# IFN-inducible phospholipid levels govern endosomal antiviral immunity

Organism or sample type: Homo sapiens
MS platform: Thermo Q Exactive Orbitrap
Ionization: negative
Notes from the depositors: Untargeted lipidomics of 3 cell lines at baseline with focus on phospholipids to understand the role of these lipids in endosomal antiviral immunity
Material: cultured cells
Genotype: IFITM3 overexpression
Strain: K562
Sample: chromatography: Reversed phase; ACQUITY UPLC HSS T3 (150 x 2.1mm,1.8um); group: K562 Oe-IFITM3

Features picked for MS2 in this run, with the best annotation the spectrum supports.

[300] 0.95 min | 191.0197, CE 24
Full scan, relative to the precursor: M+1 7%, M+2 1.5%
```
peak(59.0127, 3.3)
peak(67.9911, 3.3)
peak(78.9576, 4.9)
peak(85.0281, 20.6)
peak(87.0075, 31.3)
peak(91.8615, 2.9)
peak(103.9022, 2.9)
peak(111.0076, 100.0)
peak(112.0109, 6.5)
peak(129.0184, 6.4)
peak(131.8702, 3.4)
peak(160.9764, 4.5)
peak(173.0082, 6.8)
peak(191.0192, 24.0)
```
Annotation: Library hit: Citric acid; C6H8O7; [M-H]-; O=C(O)CC(O)(CC(=O)O)C(=O)O. Belongs to Organic acids and derivatives > Carboxylic acids and derivatives.
Peak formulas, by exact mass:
  m/z 191.0192 C6H7O7- precursor
  m/z 173.0082 C6H5O6- (H2O lost)
  m/z 129.0184 C5H5O4- (CH2O3 lost)
  m/z 111.0076 C5H3O3- (CH4O4 lost)
  m/z 87.0075 C3H3O3-

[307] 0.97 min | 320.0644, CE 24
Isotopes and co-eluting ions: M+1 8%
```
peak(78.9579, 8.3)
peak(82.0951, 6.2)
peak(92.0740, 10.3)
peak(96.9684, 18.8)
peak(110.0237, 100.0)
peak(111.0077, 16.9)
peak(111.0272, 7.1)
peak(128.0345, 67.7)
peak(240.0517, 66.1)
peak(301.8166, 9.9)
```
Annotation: Likely formula C11H15NO10 ([M-H]-, ion C11H14NO10-). Class: Carboxylic acids and derivatives. Estimated probability 0.96.
Chance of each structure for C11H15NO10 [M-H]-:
  O=C(O)CCC(NC(=O)CC(O)(CC(=O)O)C(=O)O)C(=O)O 0.47
  O=C(O)CCC(NC(=O)C(O)(CC(=O)O)CC(=O)O)C(=O)O 0.30
  something else 0.23
Peak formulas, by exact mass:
  m/z 240.0517 C10H10NO6- (CH4O4 lost)
  m/z 128.0345 C5H6NO3-
  m/z 111.0077 C5H3O3-
  m/z 110.0237 C5H4NO2-

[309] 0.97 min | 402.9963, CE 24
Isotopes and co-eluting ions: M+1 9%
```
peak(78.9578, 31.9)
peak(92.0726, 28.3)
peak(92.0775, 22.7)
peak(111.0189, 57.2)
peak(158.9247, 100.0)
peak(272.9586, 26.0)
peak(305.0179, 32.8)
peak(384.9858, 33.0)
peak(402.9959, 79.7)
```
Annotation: [M-H]-, C9H14N2O12P2, O=c1ccn(C2OC(COP(=O)(O)OP(=O)(O)O)C(O)C2O)c(=O)[nH]1, Uridine 5'-diphosphate [level 2] Regioisomers cannot be ruled out by MS2.
Peak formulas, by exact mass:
  m/z 402.9959 C9H13N2O12P2- precursor
  m/z 384.9858 C9H11N2O11P2- (H2O lost)
  m/z 305.0179 C9H10N2O8P- (*P(=O)(O)OCC1OC(n2ccc(=O)[nH]c2=O)C(O)C1O)
  m/z 111.0189 C4H3N2O2- (*n1ccc(=O)[nH]c1=O)
  m/z 78.9578 O3P- metaphosphate

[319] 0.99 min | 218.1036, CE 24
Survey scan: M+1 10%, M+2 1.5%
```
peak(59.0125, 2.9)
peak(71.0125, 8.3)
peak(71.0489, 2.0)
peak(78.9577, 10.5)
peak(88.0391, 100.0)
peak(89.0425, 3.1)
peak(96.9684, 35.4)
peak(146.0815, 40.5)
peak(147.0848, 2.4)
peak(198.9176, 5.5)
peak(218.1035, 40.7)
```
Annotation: Likely formula C9H17NO5 ([M-H]-, ion C9H16NO5-). Estimated probability 0.91.
Peak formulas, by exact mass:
  m/z 218.1035 C9H16NO5- precursor
  m/z 146.0815 C6H12NO3- (C3H4O2 lost)
  m/z 88.0391 C3H6NO2-
  m/z 71.0125 C3H3O2-

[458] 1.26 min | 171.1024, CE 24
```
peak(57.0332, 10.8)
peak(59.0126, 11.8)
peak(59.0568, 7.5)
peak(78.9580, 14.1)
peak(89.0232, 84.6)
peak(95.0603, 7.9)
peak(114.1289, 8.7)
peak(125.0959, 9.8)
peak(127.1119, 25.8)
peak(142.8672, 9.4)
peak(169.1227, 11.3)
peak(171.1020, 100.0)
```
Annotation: Ion formula C9H15O3-; adduct and structure open. Estimated probability 0.92.
Peak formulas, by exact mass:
  m/z 171.1020 C9H15O3- precursor
  m/z 127.1119 C8H15O- (CO2 lost)
  m/z 89.0232 C3H5O3- (C6H10 lost)
  m/z 59.0126 C2H3O2-
  m/z 57.0332 C3H5O-

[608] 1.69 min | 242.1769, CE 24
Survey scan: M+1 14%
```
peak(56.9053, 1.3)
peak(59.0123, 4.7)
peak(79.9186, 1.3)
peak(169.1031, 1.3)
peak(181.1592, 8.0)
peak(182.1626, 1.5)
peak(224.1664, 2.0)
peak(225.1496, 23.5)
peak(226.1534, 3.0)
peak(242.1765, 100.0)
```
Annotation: Likely formula C13H25NO3 ([M-H]-, ion C13H24NO3-). Class: Fatty Acyls. Estimated probability 0.97.
Chance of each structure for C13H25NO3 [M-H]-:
  13-amino-13-oxotridecanoic acid, NC(=O)CCCCCCCCCCCC(=O)O (in silico) 0.17
  something else 0.83
Peak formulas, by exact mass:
  m/z 242.1765 C13H24NO3- precursor
  m/z 225.1496 C13H21O3- (NH3 lost)
  m/z 224.1664 C13H22NO2- (H2O lost)
  m/z 181.1592 C12H21O- (CH3NO2 lost)

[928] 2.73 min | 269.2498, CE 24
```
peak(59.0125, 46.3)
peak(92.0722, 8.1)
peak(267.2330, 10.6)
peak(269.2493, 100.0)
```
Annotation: Likely formula C17H34O2 ([M-H]-, ion C17H33O2-). Estimated probability 0.97.
Peak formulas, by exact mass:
  m/z 269.2493 C17H33O2- precursor
  m/z 59.0125 C2H3O2-

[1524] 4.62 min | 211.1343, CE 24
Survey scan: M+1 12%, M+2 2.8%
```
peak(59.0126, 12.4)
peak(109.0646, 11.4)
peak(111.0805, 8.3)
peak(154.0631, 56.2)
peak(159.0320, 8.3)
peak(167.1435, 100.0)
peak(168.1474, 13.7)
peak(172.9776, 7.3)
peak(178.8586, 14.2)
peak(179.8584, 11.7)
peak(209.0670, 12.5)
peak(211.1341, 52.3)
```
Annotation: Likely formula C12H20O3 ([M-H]-, ion C12H19O3-). Estimated probability 0.95.
Chance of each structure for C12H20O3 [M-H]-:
  2-tert-butyl-5,5-dimethyl-4-oxohex-2-enoic acid, CC(C)(C)C(=O)C=C(C(=O)O)C(C)(C)C 0.06
  3,3-bis(2-methylpropyl)oxolane-2,5-dione, CC(C)CC1(CC(C)C)CC(=O)OC1=O 0.06
  3,5-ditert-butyl-5-hydroxyfuran-2-one, CC(C)(C)C1=CC(O)(C(C)(C)C)OC1=O 0.06
  3,4-ditert-butyloxolane-2,5-dione, CC(C)(C)C1C(=O)OC(=O)C1C(C)(C)C 0.03
  something else 0.79
Peak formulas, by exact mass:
  m/z 211.1341 C12H19O3- precursor
  m/z 167.1435 C11H19O- (CO2 lost)
  m/z 111.0805 C7H11O-
  m/z 59.0126 C2H3O2-

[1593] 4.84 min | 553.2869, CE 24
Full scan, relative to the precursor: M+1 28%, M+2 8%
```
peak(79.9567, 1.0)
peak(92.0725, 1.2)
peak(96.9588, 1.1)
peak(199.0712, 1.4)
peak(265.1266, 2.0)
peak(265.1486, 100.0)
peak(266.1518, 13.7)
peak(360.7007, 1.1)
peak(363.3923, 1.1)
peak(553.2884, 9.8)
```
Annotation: Ion formula C24H50NaO8S2-; adduct and structure open. This ion alone may not settle the call. Estimated probability 0.97.
Peak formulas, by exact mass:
  m/z 553.2884 C24H50NaO8S2- precursor
  m/z 265.1486 C12H25O4S-

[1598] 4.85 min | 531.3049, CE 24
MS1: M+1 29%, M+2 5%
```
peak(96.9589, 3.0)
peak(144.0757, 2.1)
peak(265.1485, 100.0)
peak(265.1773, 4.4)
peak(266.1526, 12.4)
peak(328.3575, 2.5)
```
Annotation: Ion formula C24H51O8S2-; adduct and structure open. Class: Organic sulfuric acids and derivatives. Estimated probability 0.99.
Peak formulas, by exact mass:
  m/z 265.1485 C12H25O4S-

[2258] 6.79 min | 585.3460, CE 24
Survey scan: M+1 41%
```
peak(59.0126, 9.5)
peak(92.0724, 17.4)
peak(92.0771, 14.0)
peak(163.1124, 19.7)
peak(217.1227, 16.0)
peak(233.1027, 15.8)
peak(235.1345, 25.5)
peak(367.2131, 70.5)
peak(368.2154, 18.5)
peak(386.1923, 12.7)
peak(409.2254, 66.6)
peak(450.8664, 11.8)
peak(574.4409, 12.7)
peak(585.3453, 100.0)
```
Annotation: Likely formula C34H50O8 ([M-H]-, ion C34H49O8-). Class: Benzene and substituted derivatives. Estimated probability 0.96.
Chance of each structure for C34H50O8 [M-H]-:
  Cc1cc(CCC(=O)OCCOCCOCCOC(=O)CCc2cc(C)c(O)c(C(C)(C)C)c2)cc(C(C)(C)C)c1O 0.26
  CCCCc1cc(CCC(=O)OCCOCCOCCOC(=O)CCc2cc(C)c(O)c(CCCC)c2)cc(C)c1O 0.10
  something else 0.64
Peak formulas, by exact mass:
  m/z 585.3453 C34H49O8- precursor
  m/z 409.2254 C22H33O7-
  m/z 367.2131 C20H31O6-
  m/z 235.1345 C14H19O3-
  m/z 233.1027 C10H17O6-
  m/z 217.1227 C14H17O2-
  m/z 163.1124 C11H15O-
  m/z 59.0126 C2H3O2-

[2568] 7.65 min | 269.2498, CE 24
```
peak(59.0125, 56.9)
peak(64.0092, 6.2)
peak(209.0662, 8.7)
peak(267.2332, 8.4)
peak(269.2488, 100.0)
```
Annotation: Likely formula C17H34O2 ([M-H]-, ion C17H33O2-). Class: Fatty Acyls. Estimated probability 0.95.
Chance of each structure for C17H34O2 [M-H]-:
  17-hydroxyheptadecanal, O=CCCCCCCCCCCCCCCCCO 0.14
  heptadec-4-ene-1,2-diol, CCCCCCCCCCCCC=CCC(O)CO 0.07
  17-hydroxyheptadecan-2-one, CC(=O)CCCCCCCCCCCCCCCO 0.04
  something else 0.75
Peak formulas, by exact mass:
  m/z 269.2488 C17H33O2- precursor
  m/z 59.0125 C2H3O2-

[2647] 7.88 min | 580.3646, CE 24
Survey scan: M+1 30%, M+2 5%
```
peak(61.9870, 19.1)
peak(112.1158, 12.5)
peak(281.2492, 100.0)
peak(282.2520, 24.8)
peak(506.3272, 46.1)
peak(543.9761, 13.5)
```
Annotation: Ion formula C28H55NO9P-; adduct and structure open. Estimated probability 0.93.
Peak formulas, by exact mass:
  m/z 506.3272 C25H49NO7P- (C3H6O2 lost)
  m/z 281.2492 C18H33O2-

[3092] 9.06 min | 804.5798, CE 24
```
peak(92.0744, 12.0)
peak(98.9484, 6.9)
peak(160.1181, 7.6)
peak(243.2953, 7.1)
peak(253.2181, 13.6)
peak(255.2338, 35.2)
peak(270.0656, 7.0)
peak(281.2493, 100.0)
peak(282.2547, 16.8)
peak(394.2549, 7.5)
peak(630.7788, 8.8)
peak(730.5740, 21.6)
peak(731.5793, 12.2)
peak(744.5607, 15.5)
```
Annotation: [M+HCOO]- of PC 34:1, C42H82NO8P. Estimated probability 1.00.
Peak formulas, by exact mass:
  m/z 730.5740 C41H81NO7P- (C2H2O3 lost)
  m/z 281.2493 C18H33O2-
  m/z 255.2338 C16H31O2-
  m/z 253.2181 C16H29O2-

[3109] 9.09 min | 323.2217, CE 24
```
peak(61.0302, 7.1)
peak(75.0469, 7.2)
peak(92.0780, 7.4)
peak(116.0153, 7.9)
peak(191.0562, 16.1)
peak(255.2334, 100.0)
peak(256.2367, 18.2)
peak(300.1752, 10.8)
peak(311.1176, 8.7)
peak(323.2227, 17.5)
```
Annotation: Ion formula C17H32NaO4-; adduct and structure open. This ion alone may not settle the call. Estimated probability 0.92.
Peak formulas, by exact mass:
  m/z 323.2227 C17H32NaO4- precursor
  m/z 255.2334 C16H31O2- (CHNaO2 lost)
  m/z 75.0469 C3H7O2-
  m/z 61.0302 C2H5O2-

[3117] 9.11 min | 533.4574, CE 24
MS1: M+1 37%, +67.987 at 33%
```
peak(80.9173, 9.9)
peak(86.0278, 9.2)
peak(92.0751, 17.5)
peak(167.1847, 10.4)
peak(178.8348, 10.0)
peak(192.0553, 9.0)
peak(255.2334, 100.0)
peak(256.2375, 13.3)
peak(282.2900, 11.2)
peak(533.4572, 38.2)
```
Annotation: Ion formula C32H62NaO4-; adduct and structure open. This ion alone may not settle the call. Estimated probability 0.96.
Peak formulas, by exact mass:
  m/z 533.4572 C32H62NaO4- precursor
  m/z 255.2334 C16H31O2-

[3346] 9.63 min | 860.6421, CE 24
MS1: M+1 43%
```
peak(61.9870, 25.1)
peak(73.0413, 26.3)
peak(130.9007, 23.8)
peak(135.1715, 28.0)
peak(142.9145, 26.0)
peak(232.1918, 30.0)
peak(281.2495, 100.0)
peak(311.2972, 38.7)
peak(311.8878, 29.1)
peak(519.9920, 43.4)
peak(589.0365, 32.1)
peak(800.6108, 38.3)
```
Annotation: PC 18:1_20:0, C46H90NO8P, [M+HCOO]-; phosphatidylcholine by its class-specific fragments.
Peak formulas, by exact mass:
  m/z 311.2972 C20H39O2-
  m/z 281.2495 C18H33O2-
  m/z 232.1918 C12H26NO3-

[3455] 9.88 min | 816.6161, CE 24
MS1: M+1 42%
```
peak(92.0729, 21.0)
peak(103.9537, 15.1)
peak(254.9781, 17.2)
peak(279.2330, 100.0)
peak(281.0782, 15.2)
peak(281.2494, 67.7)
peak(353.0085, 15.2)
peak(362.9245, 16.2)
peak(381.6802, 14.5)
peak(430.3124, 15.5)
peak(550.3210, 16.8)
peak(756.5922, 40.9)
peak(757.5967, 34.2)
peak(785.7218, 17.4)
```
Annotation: Likely formula C44H86NO7P ([M+HCOO]-, ion C45H87NO9P-). Class: Glycerophospholipids. Estimated probability 0.90.
Peak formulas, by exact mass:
  m/z 756.5922 C43H83NO7P- (C2H4O2 lost)
  m/z 550.3210 C26H49NO9P-
  m/z 281.2494 C18H33O2-
  m/z 281.0782 C10H18O7P-
  m/z 279.2330 C18H31O2-
  m/z 92.0729 C3H10NO2-

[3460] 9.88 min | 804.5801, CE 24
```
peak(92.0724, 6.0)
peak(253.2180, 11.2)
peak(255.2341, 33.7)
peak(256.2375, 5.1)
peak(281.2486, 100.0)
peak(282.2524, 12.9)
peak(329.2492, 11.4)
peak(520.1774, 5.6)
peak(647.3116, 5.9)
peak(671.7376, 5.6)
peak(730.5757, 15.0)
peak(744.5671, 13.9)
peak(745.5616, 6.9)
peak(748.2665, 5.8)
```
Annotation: Ion formula C43H83NO10P-; adduct and structure open. Estimated probability 0.98.
Peak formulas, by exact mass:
  m/z 730.5757 C41H81NO7P- (C2H2O3 lost)
  m/z 329.2492 C22H33O2-
  m/z 281.2486 C18H33O2-
  m/z 255.2341 C16H31O2-
  m/z 253.2180 C16H29O2-
  m/z 92.0724 C3H10NO2-

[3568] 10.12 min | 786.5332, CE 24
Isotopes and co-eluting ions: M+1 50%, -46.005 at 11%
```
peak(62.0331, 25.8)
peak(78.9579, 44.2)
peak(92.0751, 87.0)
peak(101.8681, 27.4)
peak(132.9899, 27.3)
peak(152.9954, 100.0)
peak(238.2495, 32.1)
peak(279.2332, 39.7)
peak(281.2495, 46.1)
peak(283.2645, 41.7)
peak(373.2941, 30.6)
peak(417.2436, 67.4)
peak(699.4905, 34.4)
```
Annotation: Lipid: PS 36:2 (C42H78NO10P, [M-H]-).
Peak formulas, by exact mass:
  m/z 283.2645 C18H35O2-
  m/z 281.2495 C18H33O2-
  m/z 279.2332 C18H31O2-
  m/z 152.9954 C3H6O5P-
  m/z 78.9579 O3P-

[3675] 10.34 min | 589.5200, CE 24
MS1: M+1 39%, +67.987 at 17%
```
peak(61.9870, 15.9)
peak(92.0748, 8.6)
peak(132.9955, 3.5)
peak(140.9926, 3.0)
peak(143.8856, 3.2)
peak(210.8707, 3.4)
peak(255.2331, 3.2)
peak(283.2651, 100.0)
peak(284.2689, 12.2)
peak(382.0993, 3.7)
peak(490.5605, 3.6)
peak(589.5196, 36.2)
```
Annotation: Ion formula C36H70NaO4-; adduct and structure open. This ion alone may not settle the call. Estimated probability 0.96.
Peak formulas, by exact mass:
  m/z 589.5196 C36H70NaO4- precursor
  m/z 283.2651 C18H35O2-

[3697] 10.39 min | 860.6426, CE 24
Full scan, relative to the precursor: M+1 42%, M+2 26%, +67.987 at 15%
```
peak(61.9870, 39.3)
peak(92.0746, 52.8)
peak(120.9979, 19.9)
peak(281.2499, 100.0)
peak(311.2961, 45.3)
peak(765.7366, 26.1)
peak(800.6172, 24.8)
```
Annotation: Lipid: PC 18:1_20:0 (C46H90NO8P, [M+HCOO]-). Double-bond positions are not determined.
Peak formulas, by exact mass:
  m/z 800.6172 C45H87NO8P- (C2H4O2 lost)
  m/z 311.2961 C20H39O2-
  m/z 281.2499 C18H33O2-

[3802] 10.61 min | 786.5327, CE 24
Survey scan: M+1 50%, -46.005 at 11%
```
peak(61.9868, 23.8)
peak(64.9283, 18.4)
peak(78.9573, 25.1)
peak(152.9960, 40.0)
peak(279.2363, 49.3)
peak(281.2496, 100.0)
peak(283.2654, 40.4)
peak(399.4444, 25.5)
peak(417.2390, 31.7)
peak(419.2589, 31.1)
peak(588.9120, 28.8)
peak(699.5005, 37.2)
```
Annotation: PS 36:2, C42H78NO10P, [M-H]-; phosphatidylserine by its class-specific fragments. Sum composition; the individual chains are not resolved.
Peak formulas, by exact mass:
  m/z 283.2654 C18H35O2-
  m/z 281.2496 C18H33O2-
  m/z 279.2363 C18H31O2-
  m/z 152.9960 C3H6O5P-

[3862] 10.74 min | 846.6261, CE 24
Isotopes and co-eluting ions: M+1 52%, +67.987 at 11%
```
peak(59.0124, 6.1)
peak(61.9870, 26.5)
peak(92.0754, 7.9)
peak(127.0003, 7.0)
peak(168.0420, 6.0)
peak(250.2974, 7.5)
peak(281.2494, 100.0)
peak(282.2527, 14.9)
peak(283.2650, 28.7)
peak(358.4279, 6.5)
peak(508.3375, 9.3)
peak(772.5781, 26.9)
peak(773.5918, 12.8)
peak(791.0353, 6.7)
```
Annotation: Ion formula C46H89NO10P-; adduct and structure open. Estimated probability 1.00.
Peak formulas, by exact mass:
  m/z 508.3375 C25H51NO7P-
  m/z 283.2650 C18H35O2-
  m/z 281.2494 C18H33O2-
  m/z 168.0420 C4H11NO4P-

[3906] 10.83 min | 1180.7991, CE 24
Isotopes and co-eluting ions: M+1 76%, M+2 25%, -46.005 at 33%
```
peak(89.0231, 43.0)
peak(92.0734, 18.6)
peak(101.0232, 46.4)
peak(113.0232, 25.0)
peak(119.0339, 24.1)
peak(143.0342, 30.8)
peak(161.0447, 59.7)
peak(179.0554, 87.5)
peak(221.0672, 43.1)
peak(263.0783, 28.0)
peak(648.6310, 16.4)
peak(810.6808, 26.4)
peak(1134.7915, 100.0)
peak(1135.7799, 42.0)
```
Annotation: Ion formula C61H114NO20-; adduct and structure open. Class: Sphingolipids. Estimated probability 0.98.
Peak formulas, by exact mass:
  m/z 1135.7799 C60H111O19- (CH3NO lost)
  m/z 1134.7915 C60H112NO18- (CH2O2 lost)
  m/z 810.6808 C48H92NO8-
  m/z 263.0783 C10H15O8-
  m/z 221.0672 C8H13O7-
  m/z 179.0554 C6H11O6-
  m/z 161.0447 C6H9O5-
  m/z 143.0342 C6H7O4-
  m/z 119.0339 C4H7O4-
  m/z 113.0232 C5H5O3-
  m/z 101.0232 C4H5O3-
  m/z 92.0734 C3H10NO2-
  m/z 89.0231 C3H5O3-

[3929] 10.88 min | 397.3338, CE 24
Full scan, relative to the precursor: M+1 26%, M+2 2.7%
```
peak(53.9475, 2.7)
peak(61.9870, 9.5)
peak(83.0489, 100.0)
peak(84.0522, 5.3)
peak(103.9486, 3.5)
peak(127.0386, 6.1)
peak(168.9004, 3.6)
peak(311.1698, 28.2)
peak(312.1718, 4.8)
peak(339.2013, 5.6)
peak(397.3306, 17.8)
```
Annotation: Likely formula C24H46O4 ([M-H]-, ion C24H45O4-). Estimated probability 0.97.
Chance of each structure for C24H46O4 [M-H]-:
  6-octadecoxy-6-oxohexanoic acid, CCCCCCCCCCCCCCCCCCOC(=O)CCCCC(=O)O 0.10
  6-(16-methylheptadecoxy)-6-oxohexanoic acid, CC(C)CCCCCCCCCCCCCCCOC(=O)CCCCC(=O)O 0.06
  6-(2-hexyldodecoxy)-6-oxohexanoic acid, CCCCCCCCCCC(CCCCCC)COC(=O)CCCCC(=O)O 0.03
  CC(CCC(COC(=O)CCCCC(=O)O)C(C)CC(C)(C)C)CC(C)(C)C 0.03
  something else 0.78
Peak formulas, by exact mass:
  m/z 397.3306 C24H45O4- precursor
  m/z 83.0489 C5H7O-

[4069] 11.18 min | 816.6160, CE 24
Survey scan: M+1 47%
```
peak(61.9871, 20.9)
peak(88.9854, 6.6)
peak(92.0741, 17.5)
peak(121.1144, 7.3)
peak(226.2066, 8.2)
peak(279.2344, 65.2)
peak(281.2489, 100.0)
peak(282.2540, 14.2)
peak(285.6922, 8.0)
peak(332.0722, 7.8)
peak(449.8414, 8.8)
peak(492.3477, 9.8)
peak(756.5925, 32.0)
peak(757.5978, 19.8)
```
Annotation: Ion formula C45H87NO9P-; adduct and structure open. Class: Glycerophospholipids. Estimated probability 0.96.
Peak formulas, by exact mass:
  m/z 756.5925 C43H83NO7P- (C2H4O2 lost)
  m/z 492.3477 C25H51NO6P-
  m/z 281.2489 C18H33O2-
  m/z 279.2344 C18H31O2-

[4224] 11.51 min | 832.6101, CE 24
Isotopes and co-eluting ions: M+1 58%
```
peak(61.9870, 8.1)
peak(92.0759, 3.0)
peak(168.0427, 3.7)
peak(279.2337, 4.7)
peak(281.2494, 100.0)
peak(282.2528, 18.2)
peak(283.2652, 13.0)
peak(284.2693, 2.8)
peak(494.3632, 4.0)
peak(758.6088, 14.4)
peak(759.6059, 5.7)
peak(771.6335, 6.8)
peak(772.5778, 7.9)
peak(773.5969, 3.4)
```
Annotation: Likely formula C44H86NO8P ([M+HCOO]-, ion C45H87NO10P-). Class: Glycerophospholipids. Estimated probability 0.96.
Peak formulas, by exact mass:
  m/z 758.6088 C43H85NO7P- (C2H2O3 lost)
  m/z 283.2652 C18H35O2-
  m/z 281.2494 C18H33O2-
  m/z 279.2337 C18H31O2-

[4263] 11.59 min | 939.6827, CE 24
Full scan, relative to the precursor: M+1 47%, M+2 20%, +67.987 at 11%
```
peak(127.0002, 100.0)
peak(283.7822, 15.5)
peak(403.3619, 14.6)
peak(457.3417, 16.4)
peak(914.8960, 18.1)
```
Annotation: Ion formula C50H97N2NaO10P-; adduct and structure open. This ion alone may not settle the call. Estimated probability 0.95.
Peak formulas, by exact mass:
  m/z 403.3619 C27H47O2-
  m/z 127.0002 C3H4NaO4-

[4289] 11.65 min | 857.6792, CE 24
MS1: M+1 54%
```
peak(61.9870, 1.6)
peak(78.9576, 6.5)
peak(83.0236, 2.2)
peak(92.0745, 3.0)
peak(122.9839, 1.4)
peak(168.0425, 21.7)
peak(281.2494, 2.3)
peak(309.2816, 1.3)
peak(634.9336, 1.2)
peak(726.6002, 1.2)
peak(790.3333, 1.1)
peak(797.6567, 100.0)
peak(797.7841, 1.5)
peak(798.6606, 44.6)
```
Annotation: [M+HCOO]- of SM 42:2;O2, C47H93N2O6P (rule-based lipid annotation).
Peak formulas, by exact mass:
  m/z 797.6567 C46H90N2O6P- (C2H4O2 lost)
  m/z 168.0425 C4H11NO4P-

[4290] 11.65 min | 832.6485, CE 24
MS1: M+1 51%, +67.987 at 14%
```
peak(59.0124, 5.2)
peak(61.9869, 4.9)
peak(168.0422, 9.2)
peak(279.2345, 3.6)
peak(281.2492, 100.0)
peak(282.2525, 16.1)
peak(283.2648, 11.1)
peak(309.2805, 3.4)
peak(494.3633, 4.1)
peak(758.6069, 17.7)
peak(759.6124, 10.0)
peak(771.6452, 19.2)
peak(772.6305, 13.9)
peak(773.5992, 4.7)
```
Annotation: Likely formula C44H88NO7P ([M+CH3COO]-, ion C46H91NO9P-). Class: Glycerophospholipids. Estimated probability 0.95.
Peak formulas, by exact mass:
  m/z 758.6069 C43H85NO7P- (C3H6O2 lost)
  m/z 494.3633 C25H53NO6P-
  m/z 283.2648 C18H35O2-
  m/z 281.2492 C18H33O2-
  m/z 168.0422 C4H11NO4P-

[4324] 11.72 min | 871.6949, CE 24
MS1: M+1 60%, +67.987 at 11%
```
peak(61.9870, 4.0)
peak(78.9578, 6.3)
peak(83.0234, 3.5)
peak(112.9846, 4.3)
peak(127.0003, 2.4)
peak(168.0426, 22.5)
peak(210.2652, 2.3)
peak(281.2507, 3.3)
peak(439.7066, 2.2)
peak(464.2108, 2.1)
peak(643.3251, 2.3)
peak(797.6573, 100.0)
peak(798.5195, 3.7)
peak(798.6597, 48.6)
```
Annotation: [M+CH3COO]- of SM 42:2;O2, C47H93N2O6P. Estimated probability 0.97.
Peak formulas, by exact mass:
  m/z 168.0426 C4H11NO4P-
  m/z 78.9578 O3P-

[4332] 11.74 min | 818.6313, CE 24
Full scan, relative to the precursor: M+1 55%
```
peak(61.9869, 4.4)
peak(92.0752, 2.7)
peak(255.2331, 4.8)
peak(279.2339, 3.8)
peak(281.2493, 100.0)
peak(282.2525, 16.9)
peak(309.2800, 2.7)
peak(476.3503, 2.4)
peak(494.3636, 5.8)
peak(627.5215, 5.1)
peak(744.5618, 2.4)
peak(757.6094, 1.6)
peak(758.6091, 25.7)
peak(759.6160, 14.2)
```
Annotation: Likely formula C44H88NO7P ([M+HCOO]-, ion C45H89NO9P-). Estimated probability 0.96.
Peak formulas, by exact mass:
  m/z 758.6091 C43H85NO7P- (C2H4O2 lost)
  m/z 494.3636 C25H53NO6P-
  m/z 281.2493 C18H33O2-
  m/z 255.2331 C16H31O2-
